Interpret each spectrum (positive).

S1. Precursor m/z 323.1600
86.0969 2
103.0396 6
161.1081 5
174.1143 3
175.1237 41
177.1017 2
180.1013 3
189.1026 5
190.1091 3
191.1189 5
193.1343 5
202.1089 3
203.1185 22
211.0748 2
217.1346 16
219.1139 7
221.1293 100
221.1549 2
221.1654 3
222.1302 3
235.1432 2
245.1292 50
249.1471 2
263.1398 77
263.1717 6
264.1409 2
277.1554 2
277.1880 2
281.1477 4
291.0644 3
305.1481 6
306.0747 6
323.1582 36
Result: Composition C16H23N2O5+; not identified further. Estimated probability 0.99. Elutes at 10.9 min.
Fragment ions: 323.1582 = precursor | 263.1398 = C14H19N2O3+ (C2H4O2 lost) | 245.1292 = C14H17N2O2+ (C2H6O3 lost) | 221.1293 = C12H17N2O2+ | 219.1139 = C12H15N2O2+ | 217.1346 = C13H17N2O+ | 203.1185 = C12H15N2O+ | 193.1343 = C11H17N2O+ | 191.1189 = C11H15N2O+ | 189.1026 = C11H13N2O+ | 175.1237 = C11H15N2+ | 161.1081 = C10H13N2+ | 103.0396 = C4H7O3+

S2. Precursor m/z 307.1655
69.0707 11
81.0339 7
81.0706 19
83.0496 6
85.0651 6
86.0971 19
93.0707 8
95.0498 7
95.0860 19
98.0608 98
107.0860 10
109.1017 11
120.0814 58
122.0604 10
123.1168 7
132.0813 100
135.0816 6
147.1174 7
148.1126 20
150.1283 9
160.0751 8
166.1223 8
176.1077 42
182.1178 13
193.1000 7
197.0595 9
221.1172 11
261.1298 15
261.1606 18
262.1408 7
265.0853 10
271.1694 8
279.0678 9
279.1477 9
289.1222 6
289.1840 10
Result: C16H23N2O4+; most likely C16H22N2O4 as [M+H]+. No structure assigned. Likely class: Carboxylic acids and derivatives. Estimated probability 0.85. Elutes at 10.9 min.
Fragment ions: 261.1606 = C15H21N2O2+ (CH2O2 lost) | 182.1178 = C10H16NO2+ | 176.1077 = C11H14NO+ | 150.1283 = C10H16N+ | 148.1126 = C10H14N+ | 147.1174 = C11H15+ | 135.0816 = C9H11O+ | 132.0813 = C9H10N+ | 123.1168 = C9H15+ | 122.0604 = C7H8NO+ | 120.0814 = C8H10N+ | 109.1017 = C8H13+ | 107.0860 = C8H11+ | 98.0608 = C5H8NO+ | 95.0860 = C7H11+ | 95.0498 = C6H7O+ | 93.0707 = C7H9+ | 86.0971 = C5H12N+ | 85.0651 = C5H9O+ | 83.0496 = C5H7O+ | 81.0706 = C6H9+ | 81.0339 = C5H5O+ | 69.0707 = C5H9+

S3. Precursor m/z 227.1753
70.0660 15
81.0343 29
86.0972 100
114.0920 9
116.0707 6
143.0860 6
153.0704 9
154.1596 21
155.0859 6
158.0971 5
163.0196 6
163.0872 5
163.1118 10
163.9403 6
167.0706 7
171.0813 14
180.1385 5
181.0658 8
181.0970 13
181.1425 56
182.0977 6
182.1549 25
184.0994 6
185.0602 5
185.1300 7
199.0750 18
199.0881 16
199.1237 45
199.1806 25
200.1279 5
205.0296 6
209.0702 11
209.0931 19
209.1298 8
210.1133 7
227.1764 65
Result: C12H23N2O2+; most likely C12H22N2O2 as [M+H]+. No structure assigned. Likely class: Carboxylic acids and derivatives. Estimated probability 0.93. Elutes at 11.0 min.
Fragment ions: 227.1764 = precursor | 199.1806 = C11H23N2O+ (CO lost) | 185.1300 = C9H17N2O2+ (C3H6 lost) | 182.1549 = C11H20NO+ (CH3NO lost) | 180.1385 = C11H18NO+ (CH5NO lost) | 163.1118 = C11H15O+ (CH8N2O lost) | 154.1596 = C10H20N+ (C2H3NO2 lost) | 116.0707 = C5H10NO2+ | 114.0920 = C6H12NO+ | 86.0972 = C5H12N+ | 81.0343 = C5H5O+ | 70.0660 = C4H8N+

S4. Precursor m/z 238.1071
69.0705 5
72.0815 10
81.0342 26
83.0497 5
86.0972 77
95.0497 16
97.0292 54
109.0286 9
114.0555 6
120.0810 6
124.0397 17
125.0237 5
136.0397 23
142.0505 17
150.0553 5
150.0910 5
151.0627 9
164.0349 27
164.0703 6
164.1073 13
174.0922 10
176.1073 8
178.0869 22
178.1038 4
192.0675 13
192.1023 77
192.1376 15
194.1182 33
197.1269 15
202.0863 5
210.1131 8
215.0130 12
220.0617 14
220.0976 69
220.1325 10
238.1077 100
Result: Composition C12H16NO4+; not identified further. Estimated probability 0.99. Elutes at 11.0 min.
Fragment ions: 238.1077 = precursor | 220.0976 = C12H14NO3+ (H2O lost) | 210.1131 = C11H16NO3+ (CO lost) | 202.0863 = C12H12NO2+ (2 H2O lost) | 194.1182 = C11H16NO2+ (CO2 lost) | 192.1023 = C11H14NO2+ (CH2O2 lost) | 178.0869 = C10H12NO2+ (C2H4O2 lost) | 176.1073 = C11H14NO+ (CH2O3 lost) | 174.0922 = C11H12NO+ (CH2O2 + H2O lost) | 164.1073 = C10H14NO+ (C2H2O3 lost) | 164.0349 = C8H6NO3+ (C4H10O lost) | 151.0627 = C8H9NO2+• | 150.0553 = C8H8NO2+ (C4H8O2 lost) | 142.0505 = C6H8NO3+ (C6H8O lost) | 136.0397 = C7H6NO2+ | 125.0237 = C6H5O3+ | 124.0397 = C6H6NO2+ | 120.0810 = C8H10N+ | 114.0555 = C5H8NO2+ | 109.0286 = C6H5O2+ | 97.0292 = C5H5O2+ | 95.0497 = C6H7O+ | 86.0972 = C5H12N+ | 83.0497 = C5H7O+ | 81.0342 = C5H5O+ | 72.0815 = C4H10N+ | 69.0705 = C5H9+

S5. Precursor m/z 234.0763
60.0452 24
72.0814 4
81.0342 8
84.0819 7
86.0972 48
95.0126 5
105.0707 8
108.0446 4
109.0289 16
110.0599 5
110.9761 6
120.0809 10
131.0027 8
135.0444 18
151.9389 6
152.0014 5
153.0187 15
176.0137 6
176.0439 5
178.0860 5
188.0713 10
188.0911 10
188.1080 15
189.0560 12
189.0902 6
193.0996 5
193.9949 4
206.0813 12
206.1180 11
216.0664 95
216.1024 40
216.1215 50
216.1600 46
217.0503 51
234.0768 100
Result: Composition C12H12NO4+; not identified further. Estimated probability 0.99. Elutes at 11.0 min.
Fragment ions: 234.0768 = precursor | 217.0503 = C12H9O4+ (NH3 lost) | 216.0664 = C12H10NO3+ (H2O lost) | 206.0813 = C11H12NO3+ (CO lost) | 189.0560 = C11H9O3+ (CH3NO lost) | 188.0713 = C11H10NO2+ (CH2O2 lost) | 153.0187 = C7H5O4+ (C5H7N lost) | 135.0444 = C8H7O2+ (C4H5NO2 lost) | 120.0809 = C8H10N+ | 110.0599 = C6H8NO+ | 109.0289 = C6H5O2+ | 108.0446 = C6H6NO+ | 105.0707 = C8H9+ | 95.0126 = C5H3O2+ | 81.0342 = C5H5O+ | 60.0452 = C2H6NO+

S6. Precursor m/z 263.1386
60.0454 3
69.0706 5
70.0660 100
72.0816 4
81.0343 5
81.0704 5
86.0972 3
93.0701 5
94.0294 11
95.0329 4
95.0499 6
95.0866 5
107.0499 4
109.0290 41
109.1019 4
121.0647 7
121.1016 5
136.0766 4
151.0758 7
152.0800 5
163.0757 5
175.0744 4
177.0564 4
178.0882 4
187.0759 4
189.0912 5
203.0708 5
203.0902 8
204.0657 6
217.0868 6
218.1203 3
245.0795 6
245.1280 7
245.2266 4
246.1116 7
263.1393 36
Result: Ion formula probably C14H19N2O3+. Estimated probability 0.74. Elutes at 11.0 min.
Fragment ions: 263.1393 = precursor | 217.0868 = C13H13O3+ (CH6N2 lost) | 204.0657 = C11H10NO3+ (C3H9N lost) | 203.0708 = C12H11O3+ (C2H8N2 lost) | 189.0912 = C12H13O2+ (C2H6N2O lost) | 187.0759 = C12H11O2+ (C2H8N2O lost) | 177.0564 = C10H9O3+ (C4H10N2 lost) | 163.0757 = C10H11O2+ | 151.0758 = C9H11O2+ | 121.1016 = C9H13+ | 121.0647 = C8H9O+ | 109.1019 = C8H13+ | 109.0290 = C6H5O2+ | 107.0499 = C7H7O+ | 95.0866 = C7H11+ | 95.0499 = C6H7O+ | 94.0294 = C5H4NO+ | 93.0701 = C7H9+ | 81.0704 = C6H9+ | 81.0343 = C5H5O+ | 70.0660 = C4H8N+ | 69.0706 = C5H9+

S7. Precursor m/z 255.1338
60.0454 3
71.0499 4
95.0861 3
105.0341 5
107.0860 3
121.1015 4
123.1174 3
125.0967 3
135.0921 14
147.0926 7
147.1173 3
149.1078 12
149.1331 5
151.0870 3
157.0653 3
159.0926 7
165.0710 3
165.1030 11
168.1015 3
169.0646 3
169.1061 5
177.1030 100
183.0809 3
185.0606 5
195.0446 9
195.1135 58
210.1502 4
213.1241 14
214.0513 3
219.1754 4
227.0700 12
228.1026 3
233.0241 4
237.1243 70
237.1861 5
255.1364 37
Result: C12H19N2O4+; most likely C12H18N2O4 as [M+H]+. No structure assigned. Estimated probability 0.94. Elutes at 11.1 min.
Fragment ions: 255.1364 = precursor | 237.1243 = C12H17N2O3+ (H2O lost) | 213.1241 = C10H17N2O3+ (C2H2O lost) | 195.1135 = C10H15N2O2+ (C2H4O2 lost) | 177.1030 = C10H13N2O+ (C2H6O3 lost) | 165.1030 = C9H13N2O+ (C3H6O3 lost) | 159.0926 = C10H11N2+ (C2H8O4 lost) | 149.1331 = C11H17+ | 149.1078 = C9H13N2+ | 147.0926 = C9H11N2+ | 135.0921 = C8H11N2+ | 121.1015 = C9H13+ | 105.0341 = C7H5O+

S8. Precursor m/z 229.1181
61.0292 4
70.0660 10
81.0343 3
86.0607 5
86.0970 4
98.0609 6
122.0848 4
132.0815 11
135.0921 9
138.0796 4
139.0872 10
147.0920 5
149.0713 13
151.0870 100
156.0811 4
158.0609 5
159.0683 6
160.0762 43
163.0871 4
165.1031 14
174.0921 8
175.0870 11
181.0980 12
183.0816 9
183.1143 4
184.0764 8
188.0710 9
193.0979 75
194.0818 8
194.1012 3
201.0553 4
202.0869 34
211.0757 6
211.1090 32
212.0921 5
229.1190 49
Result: C10H17N2O4+; most likely C10H16N2O4 as [M+H]+. No structure assigned. Likely class: Diazines. Estimated probability 0.95. Elutes at 11.1 min.
Fragment ions: 229.1190 = precursor | 212.0921 = C10H14NO4+ (NH3 lost) | 211.1090 = C10H15N2O3+ (H2O lost) | 194.0818 = C10H12NO3+ (H2O + NH3 lost) | 193.0979 = C10H13N2O2+ (2 H2O lost) | 183.1143 = C9H15N2O2+ (CH2O2 lost) | 181.0980 = C9H13N2O2+ (CH4O2 lost) | 175.0870 = C10H11N2O+ (3 H2O lost) | 165.1031 = C9H13N2O+ (CH2O2 + H2O lost) | 163.0871 = C9H11N2O+ (CH6O3 lost) | 158.0609 = C10H8NO+ (H9NO3 lost) | 151.0870 = C8H11N2O+ (C2H6O3 lost) | 149.0713 = C8H9N2O+ (C2H8O3 lost) | 147.0920 = C9H11N2+ (CH6O4 lost) | 139.0872 = C7H11N2O+ (C3H6O3 lost) | 135.0921 = C8H11N2+ (C2H6O4 lost) | 132.0815 = C9H10N+ (CH7NO4 lost) | 98.0609 = C5H8NO+ | 86.0607 = C4H8NO+ | 70.0660 = C4H8N+ | 61.0292 = C2H5O2+

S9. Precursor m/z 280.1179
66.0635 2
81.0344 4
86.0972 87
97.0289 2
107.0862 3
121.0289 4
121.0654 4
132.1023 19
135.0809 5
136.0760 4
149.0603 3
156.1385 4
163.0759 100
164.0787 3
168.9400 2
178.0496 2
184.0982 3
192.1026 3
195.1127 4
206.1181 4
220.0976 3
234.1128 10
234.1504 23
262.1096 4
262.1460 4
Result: Composition C14H18NO5+; not identified further. Estimated probability 0.99. Elutes at 11.1 min.
Fragment ions: 262.1096 = C14H16NO4+ (H2O lost) | 234.1128 = C13H16NO3+ (CH2O2 lost) | 163.0759 = C10H11O2+ | 136.0760 = C8H10NO+ | 135.0809 = C9H11O+ | 132.1023 = C6H14NO2+ | 121.0654 = C8H9O+ | 121.0289 = C7H5O2+ | 86.0972 = C5H12N+ | 81.0344 = C5H5O+

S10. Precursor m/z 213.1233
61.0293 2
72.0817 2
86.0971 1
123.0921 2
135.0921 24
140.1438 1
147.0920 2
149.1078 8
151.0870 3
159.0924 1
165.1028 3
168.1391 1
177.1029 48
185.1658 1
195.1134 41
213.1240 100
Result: C10H17N2O3+; most likely C10H16N2O3 as [M+H]+. No structure assigned. Likely class: Diazines. Estimated probability 0.99. Elutes at 11.1 min.
Fragment ions: 213.1240 = precursor | 195.1134 = C10H15N2O2+ (H2O lost) | 177.1029 = C10H13N2O+ (2 H2O lost) | 165.1028 = C9H13N2O+ (CH4O2 lost) | 151.0870 = C8H11N2O+ (C2H6O2 lost) | 149.1078 = C9H13N2+ (CH2O2 + H2O lost) | 135.0921 = C8H11N2+ (C2H6O3 lost) | 72.0817 = C4H10N+
Structure candidates for C10H16N2O3 [M+H]+, most likely first: Cc1cnc(C)c(CC(O)C(O)CO)n1 (in silico), p=0.08 | 4-(5,6-dimethylpyrazin-2-yl)butane-1,2,3-triol, Cc1ncc(CC(O)C(O)CO)nc1C, p=0.07 | Cc1cnc(CC(O)C(O)CO)c(C)n1 (in silico), p=0.04 | none of these, p=0.81

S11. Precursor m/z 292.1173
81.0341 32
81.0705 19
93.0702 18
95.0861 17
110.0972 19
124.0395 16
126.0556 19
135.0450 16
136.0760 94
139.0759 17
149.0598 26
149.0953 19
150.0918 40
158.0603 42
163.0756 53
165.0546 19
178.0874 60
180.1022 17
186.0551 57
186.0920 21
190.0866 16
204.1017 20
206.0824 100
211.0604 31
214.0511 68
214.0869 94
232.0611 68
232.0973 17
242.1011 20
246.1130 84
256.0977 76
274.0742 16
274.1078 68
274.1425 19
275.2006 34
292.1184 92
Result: C15H18NO5+; most likely C15H17NO5 as [M+H]+. No structure assigned. Estimated probability 0.84. Elutes at 11.1 min.
Fragment ions: 292.1184 = precursor | 274.1078 = C15H16NO4+ (H2O lost) | 256.0977 = C15H14NO3+ (2 H2O lost) | 246.1130 = C14H16NO3+ (CH2O2 lost) | 232.0973 = C13H14NO3+ (C2H4O2 lost) | 232.0611 = C12H10NO4+ (C3H8O lost) | 214.0869 = C13H12NO2+ (C2H6O3 lost) | 214.0511 = C12H8NO3+ (C3H10O2 lost) | 211.0604 = C10H11O5+ (C5H7N lost) | 206.0824 = C11H12NO3+ (C4H6O2 lost) | 190.0866 = C11H12NO2+ | 186.0920 = C12H12NO+ | 186.0551 = C11H8NO2+ | 180.1022 = C10H14NO2+ | 178.0874 = C10H12NO2+ | 165.0546 = C9H9O3+ | 163.0756 = C10H11O2+ | 158.0603 = C10H8NO+ | 150.0918 = C9H12NO+ | 149.0598 = C9H9O2+ | 139.0759 = C8H11O2+ | 136.0760 = C8H10NO+ | 135.0450 = C8H7O2+ | 126.0556 = C6H8NO2+ | 124.0395 = C6H6NO2+ | 110.0972 = C7H12N+ | 95.0861 = C7H11+ | 93.0702 = C7H9+ | 81.0705 = C6H9+ | 81.0341 = C5H5O+

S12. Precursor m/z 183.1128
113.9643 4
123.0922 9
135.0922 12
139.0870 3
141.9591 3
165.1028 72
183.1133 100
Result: Composition C9H15N2O2+; not identified further. Estimated probability 0.99. Elutes at 11.2 min.
Fragment ions: 183.1133 = precursor | 165.1028 = C9H13N2O+ (H2O lost) | 139.0870 = C7H11N2O+ (C2H4O lost) | 135.0922 = C8H11N2+ (CH4O2 lost) | 123.0922 = C7H11N2+ (C2H4O2 lost)

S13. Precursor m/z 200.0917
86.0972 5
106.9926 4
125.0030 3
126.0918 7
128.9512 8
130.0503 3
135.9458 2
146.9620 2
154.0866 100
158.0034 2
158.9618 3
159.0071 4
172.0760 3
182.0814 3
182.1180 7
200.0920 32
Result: Composition C9H14NO4+; not identified further. Likely class: Carboxylic acids and derivatives. Estimated probability 0.99. Elutes at 11.2 min.
Fragment ions: 200.0920 = precursor | 154.0866 = C8H12NO2+ (CH2O2 lost) | 126.0918 = C7H12NO+ (C2H2O3 lost) | 86.0972 = C5H12N+

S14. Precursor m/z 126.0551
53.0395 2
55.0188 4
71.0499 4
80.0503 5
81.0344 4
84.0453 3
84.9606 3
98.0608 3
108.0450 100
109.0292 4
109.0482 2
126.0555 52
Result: Composition C6H8NO2+; not identified further. Estimated probability 1.00. Elutes at 11.2 min.
Fragment ions: 126.0555 = precursor | 108.0450 = C6H6NO+ (H2O lost) | 80.0503 = C5H6N+ (CH2O2 lost)

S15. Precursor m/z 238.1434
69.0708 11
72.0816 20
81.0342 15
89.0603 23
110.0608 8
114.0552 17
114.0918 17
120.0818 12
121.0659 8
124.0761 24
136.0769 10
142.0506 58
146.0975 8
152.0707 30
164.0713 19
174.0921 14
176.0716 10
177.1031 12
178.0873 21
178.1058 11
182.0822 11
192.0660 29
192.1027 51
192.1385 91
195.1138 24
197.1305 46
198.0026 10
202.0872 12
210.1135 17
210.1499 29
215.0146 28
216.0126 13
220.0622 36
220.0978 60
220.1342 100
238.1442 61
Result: Composition C13H20NO3+; not identified further. Estimated probability 0.96. Elutes at 11.2 min.
Fragment ions: 238.1442 = precursor | 220.1342 = C13H18NO2+ (H2O lost) | 210.1499 = C12H20NO2+ (CO lost) | 210.1135 = C11H16NO3+ (C2H4 lost) | 192.1385 = C12H18NO+ (CH2O2 lost) | 192.1027 = C11H14NO2+ (C2H6O lost) | 182.0822 = C9H12NO3+ (C4H8 lost) | 178.0873 = C10H12NO2+ (C3H8O lost) | 176.0716 = C10H10NO2+ (C3H10O lost) | 174.0921 = C11H12NO+ (C2H8O2 lost) | 164.0713 = C9H10NO2+ (C4H10O lost) | 152.0707 = C8H10NO2+ (C5H10O lost) | 146.0975 = C10H12N+ (C3H8O3 lost) | 142.0506 = C6H8NO3+ (C7H12 lost) | 136.0769 = C8H10NO+ | 124.0761 = C7H10NO+ | 121.0659 = C8H9O+ | 120.0818 = C8H10N+ | 114.0918 = C6H12NO+ | 114.0552 = C5H8NO2+ | 110.0608 = C6H8NO+ | 81.0342 = C5H5O+ | 72.0816 = C4H10N+ | 69.0708 = C5H9+

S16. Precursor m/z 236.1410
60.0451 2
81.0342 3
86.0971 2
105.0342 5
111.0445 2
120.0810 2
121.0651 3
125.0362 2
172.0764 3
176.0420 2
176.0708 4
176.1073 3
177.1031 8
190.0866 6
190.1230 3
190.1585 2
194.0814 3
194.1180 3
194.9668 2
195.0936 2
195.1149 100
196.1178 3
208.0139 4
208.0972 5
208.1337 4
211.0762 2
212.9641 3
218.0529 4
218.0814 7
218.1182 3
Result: Not annotated. Elutes at 11.4 min.

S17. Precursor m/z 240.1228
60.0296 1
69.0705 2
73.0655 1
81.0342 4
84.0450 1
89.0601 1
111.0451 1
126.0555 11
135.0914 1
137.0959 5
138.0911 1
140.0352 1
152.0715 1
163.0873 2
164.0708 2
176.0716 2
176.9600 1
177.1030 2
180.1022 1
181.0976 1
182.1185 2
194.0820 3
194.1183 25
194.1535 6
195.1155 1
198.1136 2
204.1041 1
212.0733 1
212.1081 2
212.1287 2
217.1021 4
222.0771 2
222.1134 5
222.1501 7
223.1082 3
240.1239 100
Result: C12H18NO4+; most likely C12H17NO4 as [M+H]+. No structure assigned. Estimated probability 0.91. Elutes at 11.4 min.
Fragment ions: 240.1239 = precursor | 222.1134 = C12H16NO3+ (H2O lost) | 212.1287 = C11H18NO3+ (CO lost) | 198.1136 = C10H16NO3+ (C2H2O lost) | 194.1183 = C11H16NO2+ (CH2O2 lost) | 194.0820 = C10H12NO3+ (C2H6O lost) | 182.1185 = C10H16NO2+ (C2H2O2 lost) | 180.1022 = C10H14NO2+ (C2H4O2 lost) | 176.0716 = C10H10NO2+ (C2H8O2 lost) | 164.0708 = C9H10NO2+ (C3H8O2 lost) | 152.0715 = C8H10NO2+ (C4H8O2 lost) | 140.0352 = C6H6NO3+ | 138.0911 = C8H12NO+ | 137.0959 = C9H13O+ | 126.0555 = C6H8NO2+ | 89.0601 = C4H9O2+ | 84.0450 = C4H6NO+ | 81.0342 = C5H5O+ | 73.0655 = C4H9O+ | 69.0705 = C5H9+

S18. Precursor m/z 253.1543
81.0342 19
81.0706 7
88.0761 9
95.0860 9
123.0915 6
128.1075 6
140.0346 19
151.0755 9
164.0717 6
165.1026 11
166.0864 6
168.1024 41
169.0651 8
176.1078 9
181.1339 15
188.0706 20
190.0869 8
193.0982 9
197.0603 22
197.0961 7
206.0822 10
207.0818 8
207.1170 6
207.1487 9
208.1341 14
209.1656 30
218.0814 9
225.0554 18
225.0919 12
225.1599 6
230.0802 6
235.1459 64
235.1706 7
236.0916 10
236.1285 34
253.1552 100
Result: Composition C13H21N2O3+; not identified further. Estimated probability 0.93. Elutes at 11.4 min.
Fragment ions: 253.1552 = precursor | 236.1285 = C13H18NO3+ (NH3 lost) | 235.1459 = C13H19N2O2+ (H2O lost) | 225.1599 = C12H21N2O2+ (CO lost) | 209.1656 = C12H21N2O+ (CO2 lost) | 208.1341 = C12H18NO2+ (CH3NO lost) | 193.0982 = C10H13N2O2+ (C3H8O lost) | 190.0869 = C11H12NO2+ (C2H9NO lost) | 181.1339 = C10H17N2O+ (C3H4O2 lost) | 176.1078 = C11H14NO+ (C2H7NO2 lost) | 168.1024 = C9H14NO2+ (C4H7NO lost) | 166.0864 = C9H12NO2+ (C4H9NO lost) | 165.1026 = C9H13N2O+ (C4H8O2 lost) | 164.0717 = C9H10NO2+ (C4H11NO lost) | 151.0755 = C9H11O2+ | 140.0346 = C6H6NO3+ | 128.1075 = C7H14NO+ | 123.0915 = C7H11N2+ | 95.0860 = C7H11+ | 88.0761 = C4H10NO+ | 81.0706 = C6H9+ | 81.0342 = C5H5O+

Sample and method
Source given for the study: cereal vinegar sediment (food)
MS platform: Q Exactive HF-X
Sample: extract: 80% methanol; material: cereal vinegar sediment; method: positive mode, HSS T3, Q Exactive HF-X
Study: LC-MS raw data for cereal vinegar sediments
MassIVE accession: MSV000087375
